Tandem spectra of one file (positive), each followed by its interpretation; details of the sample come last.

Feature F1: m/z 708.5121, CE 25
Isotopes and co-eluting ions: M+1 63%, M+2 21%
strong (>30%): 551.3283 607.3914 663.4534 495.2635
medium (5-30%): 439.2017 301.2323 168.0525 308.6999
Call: No confident match or formula. Eluted at 22.1 min.

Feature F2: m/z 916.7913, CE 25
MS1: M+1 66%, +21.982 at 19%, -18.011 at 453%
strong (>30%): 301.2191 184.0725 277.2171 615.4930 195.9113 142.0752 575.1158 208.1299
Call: Unassigned. Eluted at 22.2 min.

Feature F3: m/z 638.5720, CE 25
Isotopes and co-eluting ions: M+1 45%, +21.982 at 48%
strong (>30%): 603.5347 [C39H71O4+ (loss of H2O + NH3)] 341.3031 337.2715
medium (5-30%): 184.0725 339.2877 301.2365 [C17H33O4+] 81.0704 [C6H9+] 110.9466 110.9387 289.8181 168.0614 546.2556
Call: [M+NH4]+ of DG 36:2, C39H72O5 (rule-based lipid annotation). Eluted at 22.1 min.

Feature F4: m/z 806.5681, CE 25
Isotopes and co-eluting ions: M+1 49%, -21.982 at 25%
strong (>30%): 184.0730 [C5H15NO4P+]
weak (<5%): 806.5684 [C46H81NO8P+ (precursor)] 86.0968 124.9999
Call: Lipid PC 38:6 (C46H80NO8P, [M+H]+); chains and positions are not fixed. (p = 0.96). Eluted at 22.2 min.

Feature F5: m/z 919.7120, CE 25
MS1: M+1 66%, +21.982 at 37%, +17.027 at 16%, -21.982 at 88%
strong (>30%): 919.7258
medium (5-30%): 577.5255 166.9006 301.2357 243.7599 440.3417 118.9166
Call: No annotation. Eluted at 22.1 min.

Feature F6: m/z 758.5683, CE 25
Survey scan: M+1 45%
strong (>30%): 184.0729 [C5H15NO4P+]
medium (5-30%): 758.5686 [C42H81NO8P+ (precursor)]
weak (<5%): 86.0968
Call: Lipid PC 34:2 (C42H80NO8P, [M+H]+); chains and positions are not fixed. (p = 0.99). Eluted at 22.2 min.

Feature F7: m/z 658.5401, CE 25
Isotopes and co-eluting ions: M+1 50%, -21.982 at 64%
strong (>30%): 313.2727
medium (5-30%): 623.5012 133.0859 89.0603 95.0857 [C7H11+] 81.0704 [C6H9+] 301.2308 385.2740 [C25H37O3+] 107.0854 [C8H11+] 608.0009 215.9219 226.9568 426.7981 110.9469 628.6129
Call: DG 16:0_22:6, C41H68O5, [M+NH4]+; diacylglycerol by its class-specific fragments. Eluted at 22.2 min.

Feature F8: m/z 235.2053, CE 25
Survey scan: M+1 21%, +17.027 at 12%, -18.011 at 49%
strong (>30%): 235.2051 [C16H27O+ (precursor)] 217.1954 [C16H25+ (loss of H2O)] 95.0857 [C7H11+] 81.0701 [C6H9+]
medium (5-30%): 135.1165 [C10H15+] 133.1013 [C10H13+] 123.1171 [C9H15+] 144.1784 105.0699 [C8H9+] 175.1478 [C13H19+ (loss of C3H8O)] 143.1898
Call: The ion is C16H27O+. (p = 0.95). Eluted at 22.2 min.

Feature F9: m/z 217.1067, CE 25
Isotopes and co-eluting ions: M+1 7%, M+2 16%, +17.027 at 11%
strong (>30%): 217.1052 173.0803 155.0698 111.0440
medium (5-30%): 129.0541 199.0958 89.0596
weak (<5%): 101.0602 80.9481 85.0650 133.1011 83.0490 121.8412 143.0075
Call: No confident match or formula. Eluted at 22.2 min.

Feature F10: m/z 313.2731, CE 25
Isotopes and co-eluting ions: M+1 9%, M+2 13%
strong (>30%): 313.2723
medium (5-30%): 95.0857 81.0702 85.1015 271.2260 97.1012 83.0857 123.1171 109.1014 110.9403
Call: Unknown. Eluted at 22.1 min.

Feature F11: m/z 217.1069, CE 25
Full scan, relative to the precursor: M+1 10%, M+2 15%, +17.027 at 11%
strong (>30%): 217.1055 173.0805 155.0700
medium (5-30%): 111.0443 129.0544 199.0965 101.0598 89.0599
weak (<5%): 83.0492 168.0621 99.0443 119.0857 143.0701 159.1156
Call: Unassigned. Eluted at 22.1 min.

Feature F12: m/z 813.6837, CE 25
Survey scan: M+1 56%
strong (>30%): 184.0730 [C5H15NO4P+]
weak (<5%): 628.5353 86.0969 185.0757 341.3044
Call: Level 3: SM 42:2;O2 | C47H93N2O6P | [M+H]+. Eluted at 22.2 min.

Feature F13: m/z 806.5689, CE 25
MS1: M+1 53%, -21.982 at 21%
strong (>30%): 184.0730 [C5H15NO4P+]
medium (5-30%): 86.0969 [C5H12N+]
weak (<5%): 806.5676 [C46H81NO8P+ (precursor)] 124.9998
Call: Lipid PC 38:6 (C46H80NO8P, [M+H]+); chains and positions are not fixed. (p = 0.97). Eluted at 22.1 min.

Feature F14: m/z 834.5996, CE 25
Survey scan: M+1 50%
strong (>30%): 184.0730 [C5H15NO4P+]
weak (<5%): 86.0970 [C5H12N+] 834.6002 [C48H85NO8P+ (precursor)] 124.9996
Call: C48H85NO8P+; most likely C48H84NO8P as [M+H]+. No structure assigned. (p = 1.00). Eluted at 22.1 min.

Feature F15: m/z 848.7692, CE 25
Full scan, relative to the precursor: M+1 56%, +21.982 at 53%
strong (>30%): 575.5027 [C37H67O4+] 551.5007 184.0735
medium (5-30%): 549.4867 [C35H65O4+] 95.0859 [C7H11+] 198.0888 [C10H14O4+•] 81.0702 [C6H9+] 239.2368 [C16H31O+] 83.0858 [C6H11+] 577.5128 109.1012 [C8H13+] 556.0276 100.1124 [C6H14N+] 163.0211 348.8251 307.8522 544.5084 [C36H66NO2+] 191.0247 238.9471
Call: Lipid: TG 50:2 (C53H98O6, [M+NH4]+). Eluted at 22.1 min.

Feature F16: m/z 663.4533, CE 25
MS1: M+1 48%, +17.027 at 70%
strong (>30%): 495.2650 [C30H40O4P+] 551.3274 [C34H48O4P+] 607.3900 [C38H56O4P+ (loss of C4H8)]
medium (5-30%): 439.2025 [C26H32O4P+] 663.4517 [C42H64O4P+ (precursor)]
weak (<5%): 341.3036 342.3073 383.1417 [C22H24O4P+]
Call: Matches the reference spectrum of Tris(2,4-di-tert-butylphenyl)phosphate. Formula C42H63O4P, ion [M+H]+, structure O(c1ccc(C(C)(C)C)cc1C(C)(C)C)P(=O)(Oc1ccc(C(C)(C)C)cc1C(C)(C)C)Oc1ccc(C(C)(C)C)cc1C(C)(C)C. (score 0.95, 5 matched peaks). Eluted at 22.2 min.

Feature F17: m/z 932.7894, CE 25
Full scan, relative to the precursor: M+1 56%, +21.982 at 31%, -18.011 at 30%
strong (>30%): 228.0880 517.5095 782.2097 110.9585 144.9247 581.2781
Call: Unassigned. Eluted at 22.2 min.

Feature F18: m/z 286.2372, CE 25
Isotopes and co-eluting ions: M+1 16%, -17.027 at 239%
strong (>30%): 251.2000 [C16H27O2+ (loss of H2O + NH3)] 269.2109 [C16H29O3+ (loss of NH3)]
medium (5-30%): 233.1900 [C16H25O+ (loss of 2 H2O + NH3)] 223.2053 [C15H27O+ (loss of CH5NO2)] 228.9435 141.1276 [C9H17O+] 155.1428 [C10H19O+] 258.1562 215.1797 [C16H23+ (loss of H9NO3)]
Call: C16H32NO3+; most likely C16H28O3 as [M+NH4]+. No structure assigned. (p = 0.84). Eluted at 22.1 min.

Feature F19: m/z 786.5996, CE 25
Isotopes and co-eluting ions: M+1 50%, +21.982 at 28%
strong (>30%): 184.0731 [C5H15NO4P+]
medium (5-30%): 786.6010 [C44H85NO8P+ (precursor)]
weak (<5%): 86.0969
Call: The ion is C44H85NO8P+. (p = 1.00). Eluted at 22.2 min.

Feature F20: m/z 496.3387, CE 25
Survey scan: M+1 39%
strong (>30%): 184.0730 [C5H15NO4P+] 104.1070 [C5H14NO+]
medium (5-30%): 496.3389 [C24H51NO7P+ (precursor)] 478.3242 283.1738 228.2912 89.0600 301.2253 133.0860 86.0968 [C5H12N+] 459.3566
Call: lysophosphatidylcholine; LPC 16:0; C24H50NO7P; [M+H]+. The spectrum gives chain length, not branching or attachment site. Eluted at 22.2 min.

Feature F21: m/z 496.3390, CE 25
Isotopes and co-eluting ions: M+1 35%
strong (>30%): 184.0732 [C5H15NO4P+] 104.1071 [C5H14NO+] 496.3401 [C24H51NO7P+ (precursor)]
medium (5-30%): 301.2347 283.1747 478.3322 [C24H49NO6P+ (loss of H2O)] 384.1445 440.2055 86.0968 [C5H12N+] 110.8774 133.0856 151.9270 123.9331
Call: Level 3: LPC 16:0 | C24H50NO7P | [M+H]+. Branching and the place of the chain on the backbone are not determined. Eluted at 22.1 min.

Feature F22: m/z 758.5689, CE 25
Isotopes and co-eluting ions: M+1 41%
strong (>30%): 184.0729 [C5H15NO4P+]
medium (5-30%): 758.5686 [C42H81NO8P+ (precursor)]
weak (<5%): 86.0968 [C5H12N+]
Call: Lipid PC 34:2 (C42H80NO8P, [M+H]+); chains and positions are not fixed. (p = 0.99). Eluted at 22.1 min.

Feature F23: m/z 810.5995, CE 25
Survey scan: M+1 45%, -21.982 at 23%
strong (>30%): 184.0730 [C5H15NO4P+]
weak (<5%): 810.6026 [C46H85NO8P+ (precursor)] 86.0968 [C5H12N+] 124.9996
Call: C46H85NO8P+; most likely C46H84NO8P as [M+H]+. No structure assigned. Likely class: Glycerophospholipids. (p = 1.00). Eluted at 22.1 min.

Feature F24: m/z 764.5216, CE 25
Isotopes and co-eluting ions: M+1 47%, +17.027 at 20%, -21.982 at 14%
strong (>30%): 102.1278 [C6H16N+] 623.5015
medium (5-30%): 184.0730 [C5H15NO4P+] 95.0861 [C7H11+] 623.3887
weak (<5%): 575.4975 301.2213 81.0701 [C6H9+] 313.2726 240.0821 728.9480 582.9482 131.0849 93.0702 240.2590
Call: The ion is C43H75NO8P+. Likely class: Glycerophospholipids. (p = 0.99). Eluted at 22.2 min.

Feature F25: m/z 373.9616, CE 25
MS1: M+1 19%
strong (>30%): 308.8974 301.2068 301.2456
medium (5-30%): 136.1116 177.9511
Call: Not annotated. Eluted at 22.2 min.

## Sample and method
Organism: Mus musculus
Mass spectrometer: Thermo Q Exactive Plus Orbitrap
This injection: material: liver; method: positive mode, reversed phase C18; time: 3 h NAC; genotype: wild type; treatment: 24 h fasting then N-acetylcysteine; chromatography: Reversed phase; ACQUITY UPLC CSH C18 (100 x 2.1mm,1.7um)
Dataset: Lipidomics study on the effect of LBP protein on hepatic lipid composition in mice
